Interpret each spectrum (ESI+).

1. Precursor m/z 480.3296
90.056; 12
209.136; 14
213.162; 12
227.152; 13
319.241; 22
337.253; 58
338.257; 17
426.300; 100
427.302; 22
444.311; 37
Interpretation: C27H46NO6+; most likely C27H45NO6 as [M+H]+. No structure assigned. Class: Steroids and steroid derivatives. Estimated probability 0.93. RT = 3.6 min

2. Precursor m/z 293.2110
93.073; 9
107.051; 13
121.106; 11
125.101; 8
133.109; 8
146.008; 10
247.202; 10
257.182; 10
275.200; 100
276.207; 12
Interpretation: Ion formula C18H29O3+; adduct and structure open. Estimated probability 0.96. RT = 5.1 min

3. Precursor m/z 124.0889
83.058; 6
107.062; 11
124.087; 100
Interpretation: C6H10N3+; most likely C6H9N3 as [M+H]+. No structure assigned. Class: Diazines. Estimated probability 0.98. RT = 10.2 min.
Chance of each structure for C6H9N3 [M+H]+: 2-amino-4,6-dimethylpyrimidine, Cc1cc(C)nc(N)n1: 0.41; 2,5-dimethylpyrimidin-4-amine, Cc1ncc(C)c(N)n1: 0.10; other: 0.49

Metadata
Source: Anabaena sp. PCC 7120 and heterolobosean amoeba HGG1
Mass spectrometer: micrOTOF-Q II
Preparation in this study: LC-MS on a micrOTOF-Q II; runs include blanks and pellet extracts of the amoeba-cyanobacterium co-culture.
Material: cell pellet
Treatment: co-culture with amoeba HGG1
Dataset: 7120-HGG1 - Dataset Creation from GNPS Molcular Networking
Keywords: Algal VOCs, Imaging Mass Spectrometry, Algal grazers, Chlorophyll breakdown, Algae-grazer interactions
